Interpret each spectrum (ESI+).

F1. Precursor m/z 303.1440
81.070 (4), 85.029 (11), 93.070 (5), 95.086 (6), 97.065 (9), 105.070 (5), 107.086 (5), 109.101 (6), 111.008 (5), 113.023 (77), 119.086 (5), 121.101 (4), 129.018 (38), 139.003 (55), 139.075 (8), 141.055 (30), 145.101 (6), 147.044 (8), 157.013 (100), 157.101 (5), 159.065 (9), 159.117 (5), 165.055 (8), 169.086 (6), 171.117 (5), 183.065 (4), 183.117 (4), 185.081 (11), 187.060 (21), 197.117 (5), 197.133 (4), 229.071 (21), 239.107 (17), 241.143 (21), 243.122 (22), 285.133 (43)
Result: Composition C14H23O7+; not identified further. Eluted at 6.2 min.
Annotated peaks: 81.070 C6H9+; 85.029 C4H5O2+; 93.070 C7H9+; 95.086 C7H11+; 97.065 C6H9O+; 105.070 C8H9+; 107.086 C8H11+; 109.101 C8H13+; 111.008 C5H3O3+; 113.023 C5H5O3+; 119.086 C9H11+; 121.101 C9H13+; 129.018 C5H5O4+; 139.075 C8H11O2+; 141.055 C7H9O3+; 145.101 C11H13+; 147.044 C9H7O2+; 157.013 C6H5O5+; 157.101 C12H13+; 159.065 C7H11O4+; 159.117 C12H15+; 165.055 C9H9O3+; 169.086 C9H13O3+; 171.117 C13H15+; 183.065 C9H11O4+; 185.081 C9H13O4+; 187.060 C8H11O5+; 197.117 C11H17O3+; 229.071 C10H13O6+; 241.143 C13H21O4+; 285.133 C14H21O6+

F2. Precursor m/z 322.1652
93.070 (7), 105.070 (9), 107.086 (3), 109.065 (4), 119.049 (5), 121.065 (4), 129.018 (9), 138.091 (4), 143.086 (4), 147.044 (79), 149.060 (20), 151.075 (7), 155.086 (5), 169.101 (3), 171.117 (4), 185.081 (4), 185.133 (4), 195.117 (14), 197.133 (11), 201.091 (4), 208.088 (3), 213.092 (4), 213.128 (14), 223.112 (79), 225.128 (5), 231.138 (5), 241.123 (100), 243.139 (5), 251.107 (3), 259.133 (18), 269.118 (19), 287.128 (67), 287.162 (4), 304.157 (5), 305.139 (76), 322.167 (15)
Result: Composition C17H24NO5+; not identified further. Eluted at 6.2 min.
Annotated peaks: 93.070 C7H9+; 105.070 C8H9+; 109.065 C7H9O+; 119.049 C8H7O+; 129.018 C5H5O4+; 147.044 C9H7O2+; 149.060 C9H9O2+; 151.075 C9H11O2+; 155.086 C12H11+; 195.117 C15H15+; 197.133 C15H17+; 213.092 C14H13O2+; 213.128 C15H17O+; 223.112 C16H15O+; 225.128 C16H17O+; 231.138 C15H19O2+; 241.123 C16H17O2+; 243.139 C16H19O2+; 259.133 C16H19O3+; 269.118 C17H17O3+; 287.128 C17H19O4+; 305.139 C17H21O5+; 322.167 precursor

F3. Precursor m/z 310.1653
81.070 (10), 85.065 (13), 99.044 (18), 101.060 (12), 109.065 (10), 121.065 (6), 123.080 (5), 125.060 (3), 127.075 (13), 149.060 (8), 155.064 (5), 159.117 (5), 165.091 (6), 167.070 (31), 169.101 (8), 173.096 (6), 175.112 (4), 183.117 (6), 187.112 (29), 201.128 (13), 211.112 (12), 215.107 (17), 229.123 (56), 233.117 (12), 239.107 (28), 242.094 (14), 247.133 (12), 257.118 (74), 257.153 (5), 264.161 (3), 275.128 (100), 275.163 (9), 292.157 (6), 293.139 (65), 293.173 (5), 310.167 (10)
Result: Likely formula C16H20O5 ([M+NH4]+, ion C16H24NO5+). Eluted at 6.2 min.
Annotated peaks: 81.070 C6H9+; 85.065 C5H9O+; 99.044 C5H7O2+; 101.060 C5H9O2+; 109.065 C7H9O+; 121.065 C8H9O+; 123.080 C8H11O+; 127.075 C7H11O2+; 149.060 C9H9O2+; 159.117 C12H15+; 165.091 C10H13O2+; 167.070 C9H11O3+; 169.101 C13H13+; 173.096 C12H13O+; 183.117 C14H15+; 187.112 C13H15O+; 201.128 C14H17O+; 211.112 C15H15O+; 215.107 C14H15O2+; 229.123 C15H17O2+; 233.117 C14H17O3+; 239.107 C16H15O2+; 242.094 C15H14O3+•; 247.133 C15H19O3+; 257.118 C16H17O3+; 275.128 C16H19O4+; 293.139 C16H21O5+; 310.167 precursor

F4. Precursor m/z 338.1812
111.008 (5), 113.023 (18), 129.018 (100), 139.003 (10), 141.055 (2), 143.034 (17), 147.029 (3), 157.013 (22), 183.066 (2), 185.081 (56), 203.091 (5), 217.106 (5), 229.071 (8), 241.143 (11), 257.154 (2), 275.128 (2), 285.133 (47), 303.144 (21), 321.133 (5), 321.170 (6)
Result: Likely formula C14H24O8 ([M+NH4]+, ion C14H28NO8+). Class: Carboxylic acids and derivatives. Eluted at 6.2 min.
Annotated peaks: 111.008 C5H3O3+; 113.023 C5H5O3+; 129.018 C5H5O4+; 143.034 C6H7O4+; 157.013 C6H5O5+; 185.081 C9H13O4+; 203.091 C9H15O5+; 217.106 C10H17O5+; 241.143 C13H21O4+; 285.133 C14H21O6+; 303.144 C14H23O7+

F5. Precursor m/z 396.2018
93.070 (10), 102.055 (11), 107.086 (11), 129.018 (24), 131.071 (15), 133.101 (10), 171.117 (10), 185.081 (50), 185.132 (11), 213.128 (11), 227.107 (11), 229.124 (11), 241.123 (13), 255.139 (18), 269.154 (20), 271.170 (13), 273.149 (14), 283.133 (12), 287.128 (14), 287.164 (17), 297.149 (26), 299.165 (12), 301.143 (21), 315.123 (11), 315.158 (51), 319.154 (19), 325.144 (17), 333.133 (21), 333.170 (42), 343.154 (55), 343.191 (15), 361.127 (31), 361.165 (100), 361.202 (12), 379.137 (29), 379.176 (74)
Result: Likely formula C20H26O7 ([M+NH4]+, ion C20H30NO7+). Eluted at 6.2 min.
Annotated peaks: 93.070 C7H9+; 107.086 C8H11+; 129.018 C5H5O4+; 131.071 C6H11O3+; 133.101 C10H13+; 171.117 C13H15+; 185.081 C9H13O4+; 185.132 C14H17+; 213.128 C15H17O+; 255.139 C17H19O2+; 269.154 C18H21O2+; 271.170 C18H23O2+; 273.149 C17H21O3+; 283.133 C18H19O3+; 287.128 C17H19O4+; 287.164 C18H23O3+; 297.149 C19H21O3+; 299.165 C19H23O3+; 301.143 C18H21O4+; 315.123 C18H19O5+; 319.154 C18H23O5+; 325.144 C20H21O4+; 333.133 C18H21O6+; 333.170 C19H25O5+; 343.154 C20H23O5+; 361.165 C20H25O6+; 379.176 C20H27O7+

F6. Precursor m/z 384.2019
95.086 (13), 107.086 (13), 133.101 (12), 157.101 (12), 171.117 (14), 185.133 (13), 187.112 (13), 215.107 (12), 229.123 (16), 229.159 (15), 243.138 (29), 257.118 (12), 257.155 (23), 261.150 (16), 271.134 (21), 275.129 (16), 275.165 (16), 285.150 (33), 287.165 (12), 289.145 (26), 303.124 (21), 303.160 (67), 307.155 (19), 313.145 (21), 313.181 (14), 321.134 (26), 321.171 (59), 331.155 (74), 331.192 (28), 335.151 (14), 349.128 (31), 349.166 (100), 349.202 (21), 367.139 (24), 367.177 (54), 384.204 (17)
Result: Likely formula C19H26O7 ([M+NH4]+, ion C19H30NO7+). Eluted at 6.2 min.
Annotated peaks: 95.086 C7H11+; 107.086 C8H11+; 133.101 C10H13+; 157.101 C12H13+; 171.117 C13H15+; 185.133 C14H17+; 187.112 C13H15O+; 229.159 C16H21O+; 243.138 C16H19O2+; 257.118 C16H17O3+; 257.155 C17H21O2+; 261.150 C16H21O3+; 271.134 C17H19O3+; 275.165 C17H23O3+; 285.150 C18H21O3+; 289.145 C17H21O4+; 303.124 C17H19O5+; 303.160 C18H23O4+; 307.155 C17H23O5+; 313.145 C19H21O4+; 321.134 C17H21O6+; 331.155 C19H23O5+; 349.166 C19H25O6+; 384.204 precursor

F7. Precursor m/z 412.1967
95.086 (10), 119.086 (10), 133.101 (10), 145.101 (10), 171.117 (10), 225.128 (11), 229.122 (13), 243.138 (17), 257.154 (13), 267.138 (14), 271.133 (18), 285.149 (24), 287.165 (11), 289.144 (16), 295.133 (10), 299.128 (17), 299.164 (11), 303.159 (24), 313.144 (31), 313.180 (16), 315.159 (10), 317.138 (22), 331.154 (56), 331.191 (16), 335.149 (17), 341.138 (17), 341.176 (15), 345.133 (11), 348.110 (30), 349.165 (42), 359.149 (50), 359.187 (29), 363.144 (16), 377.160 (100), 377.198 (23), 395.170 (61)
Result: Likely formula C20H26O8 ([M+NH4]+, ion C20H30NO8+). Eluted at 6.2 min.
Annotated peaks: 95.086 C7H11+; 119.086 C9H11+; 133.101 C10H13+; 145.101 C11H13+; 171.117 C13H15+; 225.128 C16H17O+; 229.122 C15H17O2+; 243.138 C16H19O2+; 257.154 C17H21O2+; 267.138 C18H19O2+; 271.133 C17H19O3+; 285.149 C18H21O3+; 287.165 C18H23O3+; 289.144 C17H21O4+; 295.133 C19H19O3+; 299.128 C18H19O4+; 299.164 C19H23O3+; 303.159 C18H23O4+; 313.144 C19H21O4+; 315.159 C19H23O4+; 317.138 C18H21O5+; 331.154 C19H23O5+; 335.149 C18H23O6+; 341.138 C20H21O5+; 345.133 C19H21O6+; 349.165 C19H25O6+; 359.149 C20H23O6+; 363.144 C19H23O7+; 377.160 C20H25O7+; 395.170 C20H27O8+

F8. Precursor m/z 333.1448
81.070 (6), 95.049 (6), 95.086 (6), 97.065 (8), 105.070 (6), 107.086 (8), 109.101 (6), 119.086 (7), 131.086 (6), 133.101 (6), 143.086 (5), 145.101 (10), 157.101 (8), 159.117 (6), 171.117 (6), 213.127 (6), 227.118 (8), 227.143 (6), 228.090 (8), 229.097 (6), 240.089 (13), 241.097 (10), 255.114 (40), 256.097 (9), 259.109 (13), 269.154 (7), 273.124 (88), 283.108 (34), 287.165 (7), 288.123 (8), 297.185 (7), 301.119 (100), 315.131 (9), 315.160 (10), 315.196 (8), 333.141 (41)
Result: Likely formula C17H20N2O5 ([M+H]+, ion C17H21N2O5+). Eluted at 6.2 min.
Annotated peaks: 81.070 C6H9+; 95.049 C6H7O+; 95.086 C7H11+; 97.065 C6H9O+; 105.070 C8H9+; 107.086 C8H11+; 109.101 C8H13+; 119.086 C9H11+; 131.086 C10H11+; 133.101 C10H13+; 143.086 C11H11+; 145.101 C11H13+; 157.101 C12H13+; 159.117 C12H15+; 171.117 C13H15+; 213.127 C15H17O+; 227.118 C14H15N2O+; 227.143 C16H19O+; 229.097 C13H13N2O2+; 240.089 C14H12N2O2+•; 241.097 C14H13N2O2+; 255.114 C15H15N2O2+; 256.097 C15H14NO3+; 259.109 C14H15N2O3+; 273.124 C15H17N2O3+; 283.108 C16H15N2O3+; 288.123 C16H18NO4+; 301.119 C16H17N2O4+

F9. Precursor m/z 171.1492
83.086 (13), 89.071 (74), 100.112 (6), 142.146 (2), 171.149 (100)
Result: Likely formula C9H18N2O ([M+H]+, ion C9H19N2O+). Eluted at 6.2 min.
Possible structures for C9H18N2O [M+H]+ (probability): 2-amino-N-cyclohexylpropanamide, CC(N)C(=O)NC1CCCCC1: 8%; 2-(methylamino)-N-(1-methylcyclopentyl)acetamide, CNCC(=O)NC1(C)CCCC1: 4%; 1-Cyclohexyl-3-ethylurea, CCNC(=O)NC1CCCCC1: 4%; something else: 84%
Annotated peaks: 83.086 C6H11+; 89.071 C3H9N2O+; 100.112 C6H14N+; 171.149 precursor

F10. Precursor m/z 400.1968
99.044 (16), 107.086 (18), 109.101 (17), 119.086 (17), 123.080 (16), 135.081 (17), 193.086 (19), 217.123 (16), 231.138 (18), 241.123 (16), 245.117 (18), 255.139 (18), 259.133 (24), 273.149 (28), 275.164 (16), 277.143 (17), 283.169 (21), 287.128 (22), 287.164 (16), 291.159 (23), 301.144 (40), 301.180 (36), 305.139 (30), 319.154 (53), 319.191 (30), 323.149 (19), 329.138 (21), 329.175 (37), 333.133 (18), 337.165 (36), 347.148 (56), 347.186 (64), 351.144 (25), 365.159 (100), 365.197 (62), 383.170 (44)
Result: Likely formula C19H26O8 ([M+NH4]+, ion C19H30NO8+). Eluted at 6.2 min.
Annotated peaks: 99.044 C5H7O2+; 107.086 C8H11+; 109.101 C8H13+; 119.086 C9H11+; 123.080 C8H11O+; 135.081 C9H11O+; 193.086 C11H13O3+; 217.123 C14H17O2+; 231.138 C15H19O2+; 241.123 C16H17O2+; 255.139 C17H19O2+; 259.133 C16H19O3+; 273.149 C17H21O3+; 275.164 C17H23O3+; 277.143 C16H21O4+; 287.128 C17H19O4+; 287.164 C18H23O3+; 291.159 C17H23O4+; 301.144 C18H21O4+; 305.139 C17H21O5+; 319.154 C18H23O5+; 323.149 C17H23O6+; 329.138 C19H21O5+; 333.133 C18H21O6+; 337.165 C18H25O6+; 347.148 C19H23O6+; 351.144 C18H23O7+; 365.159 C19H25O7+; 383.170 C19H27O8+

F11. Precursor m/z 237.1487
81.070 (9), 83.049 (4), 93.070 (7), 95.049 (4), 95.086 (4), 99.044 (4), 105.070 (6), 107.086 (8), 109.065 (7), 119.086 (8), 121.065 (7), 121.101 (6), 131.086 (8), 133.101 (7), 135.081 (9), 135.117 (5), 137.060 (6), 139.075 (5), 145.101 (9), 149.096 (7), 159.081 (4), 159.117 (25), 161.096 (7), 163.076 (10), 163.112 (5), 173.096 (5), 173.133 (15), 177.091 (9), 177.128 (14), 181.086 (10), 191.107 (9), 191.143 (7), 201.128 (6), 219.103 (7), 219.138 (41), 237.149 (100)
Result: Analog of parthenolide (C=C1C(=O)OC2C1CCC(C)=CCCC1(C)OC21); mass difference -12.0000, -C. Formula C14H20O3, [M+H]+. The link is tentative. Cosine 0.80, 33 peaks. Eluted at 6.3 min.
Annotated peaks: 81.070 C6H9+; 93.070 C7H9+; 95.086 C7H11+; 105.070 C8H9+; 107.086 C8H11+; 109.065 C7H9O+; 119.086 C9H11+; 121.065 C8H9O+; 121.101 C9H13+; 131.086 C10H11+; 133.101 C10H13+; 135.081 C9H11O+; 135.117 C10H15+; 137.060 C8H9O2+; 139.075 C8H11O2+; 145.101 C11H13+; 149.096 C10H13O+; 159.081 C11H11O+; 159.117 C12H15+; 161.096 C11H13O+; 163.076 C10H11O2+; 163.112 C11H15O+; 173.096 C12H13O+; 173.133 C13H17+; 177.091 C11H13O2+; 177.128 C12H17O+; 191.107 C12H15O2+; 191.143 C13H19O+; 201.128 C14H17O+; 219.138 C14H19O2+; 237.149 precursor

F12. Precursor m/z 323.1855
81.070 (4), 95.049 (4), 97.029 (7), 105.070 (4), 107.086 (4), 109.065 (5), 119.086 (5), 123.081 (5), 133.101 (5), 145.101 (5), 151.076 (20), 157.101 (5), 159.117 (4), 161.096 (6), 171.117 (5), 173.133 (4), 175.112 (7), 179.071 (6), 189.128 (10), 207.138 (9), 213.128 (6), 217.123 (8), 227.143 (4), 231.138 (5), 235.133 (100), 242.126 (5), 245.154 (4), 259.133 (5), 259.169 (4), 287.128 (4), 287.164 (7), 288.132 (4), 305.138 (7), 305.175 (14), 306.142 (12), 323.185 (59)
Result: Composition C18H27O5+; not identified further. Eluted at 6.3 min.
Annotated peaks: 97.029 C5H5O2+; 107.086 C8H11+; 109.065 C7H9O+; 119.086 C9H11+; 123.081 C8H11O+; 133.101 C10H13+; 145.101 C11H13+; 151.076 C9H11O2+; 157.101 C12H13+; 159.117 C12H15+; 161.096 C11H13O+; 171.117 C13H15+; 175.112 C12H15O+; 179.071 C10H11O3+; 189.128 C13H17O+; 207.138 C13H19O2+; 213.128 C15H17O+; 217.123 C14H17O2+; 227.143 C16H19O+; 231.138 C15H19O2+; 235.133 C14H19O3+; 245.154 C16H21O2+; 259.133 C16H19O3+; 287.164 C18H23O3+; 305.175 C18H25O4+; 323.185 precursor

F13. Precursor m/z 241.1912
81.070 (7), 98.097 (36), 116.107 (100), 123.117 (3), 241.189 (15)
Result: Likely formula C13H24N2O2 ([M+H]+, ion C13H25N2O2+). Class: Organooxygen compounds. Eluted at 6.3 min.
Possible structures for C13H24N2O2 [M+H]+ (probability): 1-cyclohexyl-3-(3-hydroxycyclohexyl)urea, O=C(NC1CCCCC1)NC1CCCC(O)C1 (in silico): 7%; 1-cyclohexyl-3-[(2-hydroxycyclopentyl)methyl]urea, O=C(NCC1CCCC1O)NC1CCCCC1: 3%; something else: 90%
Annotated peaks: 81.070 C6H9+; 98.097 C6H12N+; 116.107 C6H14NO+; 241.189 precursor

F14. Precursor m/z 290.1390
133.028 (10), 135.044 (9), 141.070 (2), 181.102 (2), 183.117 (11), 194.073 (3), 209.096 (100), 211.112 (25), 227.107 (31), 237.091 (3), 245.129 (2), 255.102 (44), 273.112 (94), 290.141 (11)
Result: Likely formula C16H16O4 ([M+NH4]+, ion C16H20NO4+). Eluted at 6.3 min.
Annotated peaks: 133.028 C8H5O2+; 135.044 C8H7O2+; 183.117 C14H15+; 209.096 C15H13O+; 211.112 C15H15O+; 227.107 C15H15O2+; 255.102 C16H15O3+; 273.112 C16H17O4+; 290.141 precursor

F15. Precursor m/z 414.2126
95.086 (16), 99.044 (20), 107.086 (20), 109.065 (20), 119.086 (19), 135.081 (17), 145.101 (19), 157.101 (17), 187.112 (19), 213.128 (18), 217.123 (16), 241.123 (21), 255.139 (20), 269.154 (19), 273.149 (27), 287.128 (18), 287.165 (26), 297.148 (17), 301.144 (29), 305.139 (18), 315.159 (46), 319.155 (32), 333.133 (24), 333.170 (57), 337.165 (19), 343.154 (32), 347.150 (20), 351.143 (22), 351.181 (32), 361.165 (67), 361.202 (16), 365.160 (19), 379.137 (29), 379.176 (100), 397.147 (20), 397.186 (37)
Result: Likely formula C20H28O8 ([M+NH4]+, ion C20H32NO8+). Eluted at 6.3 min.
Annotated peaks: 95.086 C7H11+; 99.044 C5H7O2+; 107.086 C8H11+; 109.065 C7H9O+; 119.086 C9H11+; 135.081 C9H11O+; 145.101 C11H13+; 157.101 C12H13+; 187.112 C13H15O+; 213.128 C15H17O+; 217.123 C14H17O2+; 255.139 C17H19O2+; 269.154 C18H21O2+; 273.149 C17H21O3+; 287.128 C17H19O4+; 287.165 C18H23O3+; 297.148 C19H21O3+; 301.144 C18H21O4+; 305.139 C17H21O5+; 315.159 C19H23O4+; 319.155 C18H23O5+; 333.133 C18H21O6+; 333.170 C19H25O5+; 337.165 C18H25O6+; 343.154 C20H23O5+; 347.150 C19H23O6+; 351.143 C18H23O7+; 351.181 C19H27O6+; 361.165 C20H25O6+; 365.160 C19H25O7+; 379.176 C20H27O7+; 397.186 C20H29O8+

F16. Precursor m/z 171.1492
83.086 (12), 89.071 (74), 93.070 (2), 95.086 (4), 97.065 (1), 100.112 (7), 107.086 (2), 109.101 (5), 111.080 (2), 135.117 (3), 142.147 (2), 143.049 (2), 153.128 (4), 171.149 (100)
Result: Likely formula C9H18N2O ([M+H]+, ion C9H19N2O+). Eluted at 6.3 min.
Possible structures for C9H18N2O [M+H]+ (probability): 2-amino-N-cyclohexylpropanamide, CC(N)C(=O)NC1CCCCC1: 9%; 3-amino-N-cyclohexylpropanamide, NCCC(=O)NC1CCCCC1: 5%; 3-(cyclohexylamino)propanamide, NC(=O)CCNC1CCCCC1: 4%; something else: 82%
Annotated peaks: 83.086 C6H11+; 89.071 C3H9N2O+; 95.086 C7H11+; 100.112 C6H14N+; 109.101 C8H13+; 171.149 precursor

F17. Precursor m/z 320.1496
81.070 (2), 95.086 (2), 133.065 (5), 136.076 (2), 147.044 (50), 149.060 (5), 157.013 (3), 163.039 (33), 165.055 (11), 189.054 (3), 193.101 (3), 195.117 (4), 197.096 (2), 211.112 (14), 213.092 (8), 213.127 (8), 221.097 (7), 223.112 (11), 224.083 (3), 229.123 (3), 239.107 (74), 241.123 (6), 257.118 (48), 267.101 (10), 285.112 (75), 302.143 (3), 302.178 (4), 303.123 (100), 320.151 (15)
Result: Composition C17H22NO5+; not identified further. Eluted at 6.3 min.
Annotated peaks: 133.065 C9H9O+; 147.044 C9H7O2+; 149.060 C9H9O2+; 163.039 C9H7O3+; 165.055 C9H9O3+; 195.117 C15H15+; 211.112 C15H15O+; 213.092 C14H13O2+; 213.127 C15H17O+; 221.097 C16H13O+; 223.112 C16H15O+; 239.107 C16H15O2+; 241.123 C16H17O2+; 257.118 C16H17O3+; 267.101 C17H15O3+; 285.112 C17H17O4+; 303.123 C17H19O5+; 320.151 precursor

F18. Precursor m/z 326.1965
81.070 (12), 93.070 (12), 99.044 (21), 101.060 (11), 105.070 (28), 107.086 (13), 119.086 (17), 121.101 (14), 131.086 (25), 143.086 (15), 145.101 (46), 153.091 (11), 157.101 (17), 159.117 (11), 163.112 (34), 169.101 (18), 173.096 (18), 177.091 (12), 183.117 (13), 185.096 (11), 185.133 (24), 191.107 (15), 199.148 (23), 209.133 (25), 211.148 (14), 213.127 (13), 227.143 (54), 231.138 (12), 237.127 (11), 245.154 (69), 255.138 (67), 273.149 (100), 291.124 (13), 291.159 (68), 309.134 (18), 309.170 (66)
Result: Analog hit: 4,6-Dihydroxy-5a-methyl-3-methylene-2-oxododecahydronaphtho[1,2-b]furan-9-carbaldehyde | C=C1C(=O)OC2C1C(O)CC1(C)C(O)CCC(C=O)C21 | [M+NH4]+ | delta +28.0313 | +C2H4. Formula C17H24O5, [M+NH4]+. The formula is firmer than the structure. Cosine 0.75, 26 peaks. Eluted at 6.3 min.
Annotated peaks: 81.070 C6H9+; 93.070 C7H9+; 105.070 C8H9+; 107.086 C8H11+; 119.086 C9H11+; 121.101 C9H13+; 131.086 C10H11+; 143.086 C11H11+; 145.101 C11H13+; 157.101 C12H13+; 159.117 C12H15+; 163.112 C11H15O+; 169.101 C13H13+; 173.096 C12H13O+; 183.117 C14H15+; 185.133 C14H17+; 191.107 C12H15O2+; 199.148 C15H19+; 209.133 C16H17+; 227.143 C16H19O+; 237.127 C17H17O+; 245.154 C16H21O2+; 255.138 C17H19O2+; 273.149 C17H21O3+; 291.159 C17H23O4+; 309.170 C17H25O5+

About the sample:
Source given for the study: environmental samples
Mass spectrometer: Q Exactive
Study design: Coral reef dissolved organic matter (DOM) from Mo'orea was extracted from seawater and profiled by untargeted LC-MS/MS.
Setting: coral reef, Mo'orea
Material: seawater DOM (PPL extract)
Method: Q Exactive LC-MS/MS, PPL extract
Title: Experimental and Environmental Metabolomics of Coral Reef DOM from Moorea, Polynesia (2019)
